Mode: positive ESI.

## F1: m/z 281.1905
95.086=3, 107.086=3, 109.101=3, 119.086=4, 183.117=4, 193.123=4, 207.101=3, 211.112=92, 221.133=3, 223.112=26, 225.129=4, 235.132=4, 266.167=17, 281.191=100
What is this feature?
Fragment formulas: 223.112 C16H15O+, 211.112 C15H15O+, 183.117 C14H15+, 119.086 C9H11+. Composition C20H25O+; not identified further. RT = 530 s

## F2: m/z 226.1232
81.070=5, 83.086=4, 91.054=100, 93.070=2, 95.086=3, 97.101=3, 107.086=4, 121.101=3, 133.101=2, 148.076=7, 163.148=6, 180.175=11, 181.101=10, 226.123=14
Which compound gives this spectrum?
Fragment formulas: 181.101 C14H13+, 148.076 C9H10NO+, 91.054 C7H7+, 81.070 C6H9+. Composition C15H16NO+; not identified further. RT = 544 s

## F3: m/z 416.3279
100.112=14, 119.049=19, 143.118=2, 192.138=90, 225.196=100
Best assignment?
Fragments: 225.196 C13H25N2O+, 192.138 C12H18NO+, 119.049 C8H7O+, 100.112 C6H14N+. C25H42N3O2+ fits the precursor and fragments; [M+H]+ of C25H41N3O2. Structure not assigned. RT = 511 s

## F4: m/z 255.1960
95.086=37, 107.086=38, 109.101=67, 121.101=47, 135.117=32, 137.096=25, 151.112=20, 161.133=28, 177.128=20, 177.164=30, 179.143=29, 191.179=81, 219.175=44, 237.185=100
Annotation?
Fragments: 237.185 C15H25O2+, 191.179 C14H23+, 121.101 C9H13+, 109.101 C8H13+. Composition C15H27O3+; not identified further. RT = 557 s

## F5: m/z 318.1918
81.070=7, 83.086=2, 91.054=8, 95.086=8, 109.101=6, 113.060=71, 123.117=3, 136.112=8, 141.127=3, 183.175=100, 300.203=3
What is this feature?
Assigned ions: 183.175 C12H23O+, 113.060 C6H9O2+. Likely formula C15H24O6 ([M+NH4]+, ion C15H28NO6+). RT = 559 s

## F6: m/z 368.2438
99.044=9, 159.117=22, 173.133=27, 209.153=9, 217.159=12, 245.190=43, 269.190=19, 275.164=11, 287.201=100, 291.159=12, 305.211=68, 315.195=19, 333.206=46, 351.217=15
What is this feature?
Assigned ions: 333.206 C20H29O4+, 305.211 C19H29O3+, 287.201 C19H27O2+. Likely formula C20H30O5 ([M+NH4]+, ion C20H34NO5+). RT = 515 s

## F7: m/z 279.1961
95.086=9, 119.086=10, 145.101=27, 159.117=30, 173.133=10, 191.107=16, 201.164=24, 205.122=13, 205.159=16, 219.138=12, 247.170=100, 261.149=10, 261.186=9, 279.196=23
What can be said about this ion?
Fragment formulas: 247.170 C16H23O2+, 159.117 C12H15+. Composition C17H27O3+; not identified further. RT = 552 s

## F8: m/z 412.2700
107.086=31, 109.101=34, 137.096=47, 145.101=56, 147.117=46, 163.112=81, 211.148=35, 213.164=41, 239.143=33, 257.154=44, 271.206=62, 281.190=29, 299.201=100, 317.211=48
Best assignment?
Peaks explained: 299.201 C20H27O2+, 163.112 C11H15O+. Likely formula C22H34O6 ([M+NH4]+, ion C22H38NO6+). RT = 503 s

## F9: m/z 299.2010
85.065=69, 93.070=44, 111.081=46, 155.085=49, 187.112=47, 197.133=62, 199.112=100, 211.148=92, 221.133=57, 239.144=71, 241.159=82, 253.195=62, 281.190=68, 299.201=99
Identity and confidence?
Assigned ions: 281.190 C20H25O+, 241.159 C17H21O+, 239.144 C17H19O+, 211.148 C16H19+, 199.112 C14H15O+, 85.065 C5H9O+. Composition C20H27O2+; not identified further. May be an in-source fragment of F8. RT = 501 s

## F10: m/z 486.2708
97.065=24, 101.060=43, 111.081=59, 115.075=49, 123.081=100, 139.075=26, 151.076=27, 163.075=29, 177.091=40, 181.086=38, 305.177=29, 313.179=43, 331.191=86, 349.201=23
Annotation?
Fragments: 123.081 C8H11O+, 115.075 C6H11O2+, 111.081 C7H11O+, 101.060 C5H9O2+. Likely formula C24H36O9 ([M+NH4]+, ion C24H40NO9+). RT = 525 s

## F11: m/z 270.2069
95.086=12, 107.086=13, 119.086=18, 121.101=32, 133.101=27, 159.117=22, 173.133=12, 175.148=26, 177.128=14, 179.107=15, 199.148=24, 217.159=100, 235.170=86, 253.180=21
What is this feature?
Fragment formulas: 235.170 C15H23O2+, 217.159 C15H21O+, 199.148 C15H19+, 175.148 C13H19+, 133.101 C10H13+, 121.101 C9H13+. Likely formula C15H24O3 ([M+NH4]+, ion C15H28NO3+). RT = 529 s

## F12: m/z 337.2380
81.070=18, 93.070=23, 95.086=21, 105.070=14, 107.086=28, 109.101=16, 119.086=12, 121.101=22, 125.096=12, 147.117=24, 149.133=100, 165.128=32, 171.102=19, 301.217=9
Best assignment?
Fragments: 165.128 C11H17O+, 149.133 C11H17+. Composition C20H33O4+; not identified further. RT = 540 s

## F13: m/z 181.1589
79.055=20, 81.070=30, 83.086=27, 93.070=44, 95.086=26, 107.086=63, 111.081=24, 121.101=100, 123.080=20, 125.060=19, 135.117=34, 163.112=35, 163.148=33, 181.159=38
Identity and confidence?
Peaks explained: 135.117 C10H15+, 121.101 C9H13+, 107.086 C8H11+, 93.070 C7H9+. Composition C12H21O+; not identified further. RT = 549 s

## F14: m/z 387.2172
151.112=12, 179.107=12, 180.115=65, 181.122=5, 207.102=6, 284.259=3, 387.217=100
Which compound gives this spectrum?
Assigned ions: 207.102 C12H15O3+, 181.122 C11H17O2+, 179.107 C11H15O2+, 151.112 C10H15O+. Composition C23H31O5+; not identified further. Likely class: Pyrans. RT = 554 s

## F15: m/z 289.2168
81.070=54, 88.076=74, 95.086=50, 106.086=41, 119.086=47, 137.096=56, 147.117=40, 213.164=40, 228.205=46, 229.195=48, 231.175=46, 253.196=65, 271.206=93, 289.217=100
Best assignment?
Main product ions: 271.206 C19H27O+, 253.196 C19H25+, 137.096 C9H13O+, 81.070 C6H9+. Composition C19H29O2+; not identified further. RT = 549 s.
Structure candidates for C19H28O2 [M+H]+, most likely first: androstanedione, CC12CCC3C(CCC4CC(=O)CCC43C)C1CCC2=O, p=14%; something else, p=86%

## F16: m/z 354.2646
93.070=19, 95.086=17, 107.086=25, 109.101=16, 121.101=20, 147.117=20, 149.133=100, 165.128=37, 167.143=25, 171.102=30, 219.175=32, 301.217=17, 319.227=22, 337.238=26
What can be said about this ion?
Peaks explained: 219.175 C15H23O+, 171.102 C9H15O3+, 165.128 C11H17O+, 149.133 C11H17+. Likely formula C20H32O4 ([M+NH4]+, ion C20H36NO4+). RT = 526 s

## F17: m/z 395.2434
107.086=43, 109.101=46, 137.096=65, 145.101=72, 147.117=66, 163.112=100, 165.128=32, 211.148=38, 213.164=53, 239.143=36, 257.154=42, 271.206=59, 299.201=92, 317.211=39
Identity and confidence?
Fragment formulas: 299.201 C20H27O2+, 163.112 C11H15O+, 147.117 C11H15+, 145.101 C11H13+. Likely formula C22H34O6 ([M+H]+, ion C22H35O6+). RT = 502 s

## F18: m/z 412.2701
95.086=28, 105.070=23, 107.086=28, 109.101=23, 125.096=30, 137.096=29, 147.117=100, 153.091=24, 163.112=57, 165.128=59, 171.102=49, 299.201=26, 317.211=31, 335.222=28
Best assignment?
Fragment formulas: 317.211 C20H29O3+, 171.102 C9H15O3+, 165.128 C11H17O+, 163.112 C11H15O+, 147.117 C11H15+, 125.096 C8H13O+. Likely formula C22H34O6 ([M+NH4]+, ion C22H38NO6+). RT = 546 s

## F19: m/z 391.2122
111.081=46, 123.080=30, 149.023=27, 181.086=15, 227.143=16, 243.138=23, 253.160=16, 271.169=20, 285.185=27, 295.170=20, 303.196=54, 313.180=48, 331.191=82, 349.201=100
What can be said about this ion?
Peaks explained: 349.201 C20H29O5+, 331.191 C20H27O4+, 303.196 C19H27O3+. Composition C22H31O6+; not identified further. RT = 515 s

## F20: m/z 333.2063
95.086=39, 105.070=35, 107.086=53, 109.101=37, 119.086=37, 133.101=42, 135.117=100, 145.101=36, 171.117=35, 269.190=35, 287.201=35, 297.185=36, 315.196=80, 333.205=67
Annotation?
Composition C20H29O4+; not identified further. RT = 499 s

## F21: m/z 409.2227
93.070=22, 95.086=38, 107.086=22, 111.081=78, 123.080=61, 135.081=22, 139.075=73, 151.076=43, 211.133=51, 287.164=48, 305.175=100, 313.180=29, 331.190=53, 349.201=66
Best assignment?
Fragments: 349.201 C20H29O5+, 331.190 C20H27O4+, 305.175 C18H25O4+, 139.075 C8H11O2+, 123.080 C8H11O+, 111.081 C7H11O+. Likely formula C22H32O7 ([M+H]+, ion C22H33O7+). RT = 518 s

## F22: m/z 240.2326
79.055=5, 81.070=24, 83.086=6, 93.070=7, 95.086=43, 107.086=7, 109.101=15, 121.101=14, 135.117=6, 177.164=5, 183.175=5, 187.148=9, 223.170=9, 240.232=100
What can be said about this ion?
Fragments: 121.101 C9H13+, 109.101 C8H13+, 107.086 C8H11+, 95.086 C7H11+, 93.070 C7H9+, 81.070 C6H9+. Composition C15H30NO+; not identified further. RT = 514 s

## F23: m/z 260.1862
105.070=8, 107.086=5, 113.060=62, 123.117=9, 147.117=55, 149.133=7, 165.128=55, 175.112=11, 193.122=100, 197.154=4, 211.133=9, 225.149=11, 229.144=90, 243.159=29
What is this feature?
Assigned ions: 229.144 C12H21O4+, 193.122 C12H17O2+, 147.117 C11H15+, 113.060 C6H9O2+. Composition C13H26NO4+; not identified further. RT = 505 s

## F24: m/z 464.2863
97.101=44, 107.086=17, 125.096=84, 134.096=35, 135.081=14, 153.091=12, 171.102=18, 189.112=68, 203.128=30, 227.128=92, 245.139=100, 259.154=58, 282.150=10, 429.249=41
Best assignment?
Composition C22H42NO9+; not identified further. RT = 555 s

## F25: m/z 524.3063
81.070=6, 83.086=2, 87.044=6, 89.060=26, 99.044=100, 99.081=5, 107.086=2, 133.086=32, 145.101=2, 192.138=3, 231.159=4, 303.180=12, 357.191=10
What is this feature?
Fragment formulas: 303.180 C15H27O6+, 133.086 C6H13O3+, 99.044 C5H7O2+, 89.060 C4H9O2+. Likely formula C24H42O11 ([M+NH4]+, ion C24H46NO11+). Likely class: Organooxygen compounds. RT = 497 s

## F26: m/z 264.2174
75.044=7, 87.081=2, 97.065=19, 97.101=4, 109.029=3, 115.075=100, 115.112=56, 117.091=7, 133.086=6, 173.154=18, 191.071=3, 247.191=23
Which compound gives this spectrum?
Fragment formulas: 247.191 C13H27O4+, 115.112 C7H15O+, 115.075 C6H11O2+. Likely formula C13H26O4 ([M+NH4]+, ion C13H30NO4+). RT = 513 s

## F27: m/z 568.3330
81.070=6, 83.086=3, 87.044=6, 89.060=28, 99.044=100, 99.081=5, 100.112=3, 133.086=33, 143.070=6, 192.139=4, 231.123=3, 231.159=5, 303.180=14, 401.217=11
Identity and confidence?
Fragment formulas: 303.180 C15H27O6+, 133.086 C6H13O3+, 99.044 C5H7O2+, 89.060 C4H9O2+, 87.044 C4H7O2+, 81.070 C6H9+. Likely formula C26H46O12 ([M+NH4]+, ion C26H50NO12+). Likely class: Carboxylic acids and derivatives. RT = 497 s

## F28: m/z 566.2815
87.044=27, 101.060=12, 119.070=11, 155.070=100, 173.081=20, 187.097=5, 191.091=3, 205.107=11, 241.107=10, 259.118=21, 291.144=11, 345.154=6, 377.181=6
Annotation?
Fragments: 259.118 C12H19O6+, 155.070 C8H11O3+, 87.044 C4H7O2+. Likely formula C25H40O13 ([M+NH4]+, ion C25H44NO13+). Likely class: Carboxylic acids and derivatives. RT = 559 s.
Structure candidates for C25H40O13 [M+NH4]+, most likely first: COC(=O)CC(C)OC(=O)CC(C)OC(=O)CC(C)OC(=O)CC(C)OC(=O)CC(C)OC(=O)CC(C)O (in silico), p=16%; something else, p=84%

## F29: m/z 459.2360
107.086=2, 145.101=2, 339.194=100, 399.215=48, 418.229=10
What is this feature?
Fragments: 399.215 C22H32NaO5+, 339.194 C20H28NaO3+. Likely formula C24H36O7 ([M+Na]+, ion C24H36NaO7+). RT = 501 s.
Structure candidates for C24H36O7 [M+Na]+, most likely first: C=C1CC2OC3C4C(CC(C)C(OC(C)=O)C24)C(C)COC3(C)C(OC(C)=O)CC1O, p=8%; CC(=O)OC1(C)CCC(=O)C(C)=CC2OC1C1C(C(C)C)C(O)CC(C)(OC(C)=O)C21 (in silico), p=3%; hirsutalin K, C=C1CC2(O)OC(C3C(C(C)C)CCC(C)(OC(C)=O)C32)C(C)(OC(C)=O)CCC1=O, p=3%; something else, p=86%

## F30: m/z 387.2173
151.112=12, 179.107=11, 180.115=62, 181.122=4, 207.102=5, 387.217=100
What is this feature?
Fragment formulas: 207.102 C12H15O3+, 181.122 C11H17O2+, 179.107 C11H15O2+, 151.112 C10H15O+. Composition C23H31O5+; not identified further. Likely class: Pyrans. RT = 512 s

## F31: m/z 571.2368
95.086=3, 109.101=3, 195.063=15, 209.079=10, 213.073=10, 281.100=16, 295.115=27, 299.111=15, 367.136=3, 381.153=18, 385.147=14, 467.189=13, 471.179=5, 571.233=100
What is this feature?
Peaks explained: 381.153 C17H26NaO8+, 295.115 C13H20NaO6+. Likely formula C25H40O13 ([M+Na]+, ion C25H40NaO13+). Likely class: Carboxylic acids and derivatives. RT = 560 s.
Structure candidates for C25H40O13 [M+Na]+, most likely first: COC(=O)CC(C)OC(=O)CC(C)OC(=O)CC(C)OC(=O)CC(C)OC(=O)CC(C)OC(=O)CC(C)O (in silico), p=18%; CCC(O)C(=O)OC(CC)C(=O)OC(CC)C(=O)OC(CC)C(=O)OC(CC)C(=O)OC(CC)C(=O)OC, p=4%; something else, p=78%

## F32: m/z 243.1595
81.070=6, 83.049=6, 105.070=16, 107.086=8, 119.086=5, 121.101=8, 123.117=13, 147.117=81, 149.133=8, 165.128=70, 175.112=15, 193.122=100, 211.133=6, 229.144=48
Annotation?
Main product ions: 229.144 C12H21O4+, 193.122 C12H17O2+, 175.112 C12H15O+, 165.128 C11H17O+, 147.117 C11H15+, 105.070 C8H9+. Composition C13H23O4+; not identified further. RT = 503 s

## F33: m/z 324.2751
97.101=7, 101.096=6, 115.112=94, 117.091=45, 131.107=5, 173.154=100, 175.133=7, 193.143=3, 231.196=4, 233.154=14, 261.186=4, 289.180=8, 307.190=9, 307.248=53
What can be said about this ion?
Main product ions: 307.248 C16H35O5+, 175.133 C9H19O3+, 173.154 C10H21O2+, 117.091 C6H13O2+, 115.112 C7H15O+, 97.101 C7H13+. Likely formula C16H34O5 ([M+NH4]+, ion C16H38NO5+). Likely class: Organooxygen compounds. RT = 542 s.
Structure candidates for C16H34O5 [M+NH4]+, most likely first: CCCCOCC(C)OCC(C)OCC(C)OCC(C)O, p=45%; 3-[3-[3-(3-butoxypropoxy)propoxy]propoxy]propan-1-ol, CCCCOCCCOCCCOCCCOCCCO, p=16%; 2-[2-[2-(2-butoxypropoxy)propoxy]propoxy]propan-1-ol, CCCCOC(C)COC(C)COC(C)COC(C)CO, p=4%; something else, p=35%

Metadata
Source given for the study: environmental samples
MS platform: Q Exactive
Preparation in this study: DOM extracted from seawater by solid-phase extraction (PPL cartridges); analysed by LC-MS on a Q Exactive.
Run details: setting: coral reef; extract: solid-phase extraction (PPL); material: coral reef seawater dissolved organic matter; method: Q Exactive LC-MS
Dataset: DOM - Curacao Coral Reef
Keywords: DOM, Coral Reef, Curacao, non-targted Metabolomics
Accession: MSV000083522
